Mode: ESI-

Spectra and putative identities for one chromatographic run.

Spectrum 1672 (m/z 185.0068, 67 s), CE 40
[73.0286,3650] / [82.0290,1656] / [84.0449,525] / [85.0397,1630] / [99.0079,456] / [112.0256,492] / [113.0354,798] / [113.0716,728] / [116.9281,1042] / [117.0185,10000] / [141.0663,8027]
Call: Composition C5H6NaO6-; not identified further. Another ion of the same compound would help confirm this.
Peak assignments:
- 117.0185 = C4H5O4-
- 99.0079 = C4H3O3-
- 73.0286 = C3H5O2-

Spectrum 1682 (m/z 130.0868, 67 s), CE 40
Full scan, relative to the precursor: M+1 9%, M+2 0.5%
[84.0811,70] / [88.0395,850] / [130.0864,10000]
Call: Composition C6H12NO2-; not identified further.
Peak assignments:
- 130.0864 = precursor
- 88.0395 = C3H6NO2-
- 84.0811 = C5H10N-

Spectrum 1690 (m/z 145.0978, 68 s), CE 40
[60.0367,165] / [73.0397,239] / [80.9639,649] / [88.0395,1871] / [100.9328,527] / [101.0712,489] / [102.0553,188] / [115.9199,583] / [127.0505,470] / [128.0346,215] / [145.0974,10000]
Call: Composition C6H13N2O2-; not identified further. Likely class: Carboxylic acids and derivatives.
Peak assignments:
- 145.0974 = precursor
- 102.0553 = C4H8NO2-
- 101.0712 = C4H9N2O-
- 88.0395 = C3H6NO2-
- 73.0397 = C2H5N2O-

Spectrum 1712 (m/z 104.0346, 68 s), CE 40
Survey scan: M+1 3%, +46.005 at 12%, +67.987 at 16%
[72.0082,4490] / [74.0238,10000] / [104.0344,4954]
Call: C3H6NO3-; most likely C3H7NO3 as [M-H]-. No structure assigned.
Ranked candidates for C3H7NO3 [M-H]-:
- 34% SERINE, NC(CO)C(=O)O
- 13% 2,3-dihydroxypropanamide, NC(=O)C(O)CO
- 53% something else
Peak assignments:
- 104.0344 = precursor
- 74.0238 = C2H4NO2-
- 72.0082 = C2H2NO2-

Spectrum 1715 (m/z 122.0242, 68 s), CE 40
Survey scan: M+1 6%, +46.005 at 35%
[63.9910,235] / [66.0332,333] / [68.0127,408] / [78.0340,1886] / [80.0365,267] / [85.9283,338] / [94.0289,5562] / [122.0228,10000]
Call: C6H4NO2-; most likely C6H5NO2 as [M-H]-. No structure assigned.
Ranked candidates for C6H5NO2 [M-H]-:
- 24% Isonicotinic acid, O=C(O)c1ccncc1
- 10% nicotinic acid, O=C(O)c1cccnc1
- 10% 1,4-dihydrofuro[3,4-b]pyrrol-6-one, O=C1OCc2cc[nH]c21
- 6% 2-hydroxy-4-iminocyclohexa-2,5-dien-1-one, N=C1C=CC(=O)C(O)=C1
- 5% 1H-pyrrole-2,5-dicarbaldehyde, O=Cc1ccc(C=O)[nH]1
- 45% something else
Peak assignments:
- 122.0228 = precursor
- 94.0289 = C5H4NO-
- 78.0340 = C5H4N-
- 68.0127 = C3H2NO-
- 66.0332 = C4H4N-

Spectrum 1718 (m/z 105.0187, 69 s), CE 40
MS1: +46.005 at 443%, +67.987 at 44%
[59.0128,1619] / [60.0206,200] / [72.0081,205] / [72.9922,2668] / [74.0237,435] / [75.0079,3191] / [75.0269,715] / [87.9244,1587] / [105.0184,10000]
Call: Composition C3H5O4-; not identified further.
Peak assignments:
- 105.0184 = precursor
- 75.0079 = C2H3O3-
- 72.9922 = C2HO3-
- 59.0128 = C2H3O2-

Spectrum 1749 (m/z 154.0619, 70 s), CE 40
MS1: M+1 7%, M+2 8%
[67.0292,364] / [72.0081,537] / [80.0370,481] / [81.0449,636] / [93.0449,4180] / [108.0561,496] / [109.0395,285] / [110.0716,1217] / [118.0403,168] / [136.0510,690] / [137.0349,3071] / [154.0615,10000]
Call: Putatively histidine (C6H9N3O2, [M-H]-): NC(Cc1c[nH]cn1)C(=O)O. Compound class: Carboxylic acids and derivatives.
Peak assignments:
- 154.0615 = precursor
- 137.0349 = C6H5N2O2-
- 136.0510 = C6H6N3O-
- 118.0403 = C6H4N3-
- 110.0716 = C5H8N3-
- 109.0395 = C5H5N2O-
- 108.0561 = C5H6N3-
- 93.0449 = C5H5N2-
- 81.0449 = C4H5N2-
- 72.0081 = C2H2NO2-
- 67.0292 = C3H3N2-

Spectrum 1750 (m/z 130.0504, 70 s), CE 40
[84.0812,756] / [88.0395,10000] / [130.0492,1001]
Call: Composition C5H8NO3-; not identified further. Likely class: Carboxylic acids and derivatives. Possibly formed in the source.
Peak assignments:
- 130.0492 = precursor
- 88.0395 = C3H6NO2-

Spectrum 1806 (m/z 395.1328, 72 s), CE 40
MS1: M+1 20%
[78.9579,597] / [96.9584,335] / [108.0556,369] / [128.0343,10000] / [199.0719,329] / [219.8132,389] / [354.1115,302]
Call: C14H24ClN4O7-; most likely C14H24N4O7 as [M+Cl]-. No structure assigned. Likely class: Polypeptides. Another ion of the same compound would help confirm this.
Peak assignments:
- 128.0343 = C5H6NO3-
- 78.9579 = CClO2-

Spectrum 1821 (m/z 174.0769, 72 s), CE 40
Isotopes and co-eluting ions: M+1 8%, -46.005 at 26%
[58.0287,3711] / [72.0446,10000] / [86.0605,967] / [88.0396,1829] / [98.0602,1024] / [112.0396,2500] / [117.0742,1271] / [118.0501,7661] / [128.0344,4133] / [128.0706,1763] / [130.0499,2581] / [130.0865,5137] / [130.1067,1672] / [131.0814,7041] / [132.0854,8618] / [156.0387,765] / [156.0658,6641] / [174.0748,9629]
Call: Composition C7H12NO4-; not identified further. Likely class: Carboxylic acids and derivatives.
Peak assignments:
- 174.0748 = precursor
- 156.0658 = C7H10NO3-
- 130.0865 = C6H12NO2-
- 130.0499 = C5H8NO3-
- 128.0706 = C6H10NO2-
- 128.0344 = C5H6NO3-
- 118.0501 = C4H8NO3-
- 112.0396 = C5H6NO2-
- 98.0602 = C5H8NO-
- 88.0396 = C3H6NO2-
- 86.0605 = C4H8NO-
- 72.0446 = C3H6NO-
- 58.0287 = C2H4NO-

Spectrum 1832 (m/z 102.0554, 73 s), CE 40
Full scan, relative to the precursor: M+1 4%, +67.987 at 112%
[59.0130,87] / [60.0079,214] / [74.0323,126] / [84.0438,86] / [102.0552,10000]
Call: C4H8NO2-; most likely C4H9NO2 as [M-H]-. No structure assigned.
Ranked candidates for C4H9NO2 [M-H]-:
- 13% isopropylcarbamic acid, CC(C)NC(=O)O
- 7% propylcarbamic acid, CCCNC(=O)O
- 4% 1-nitrobutane, CCCC[N+](=O)[O-]
- 76% something else
Peak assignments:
- 102.0552 = precursor
- 84.0438 = C4H6NO-
- 60.0079 = CH2NO2-
- 59.0130 = C2H3O2-

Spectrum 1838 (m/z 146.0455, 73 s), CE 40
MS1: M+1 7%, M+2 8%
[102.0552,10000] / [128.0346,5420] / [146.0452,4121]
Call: Best structure, with high confidence: glutamic acid, NC(CCC(=O)O)C(=O)O (C5H9NO4, [M-H]-). Likely class: Carboxylic acids and derivatives.
Ranked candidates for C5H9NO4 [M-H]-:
- 96% glutamic acid, NC(CCC(=O)O)C(=O)O
- 4% something else
Peak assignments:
- 146.0452 = precursor
- 128.0346 = C5H6NO3-
- 102.0552 = C4H8NO2-
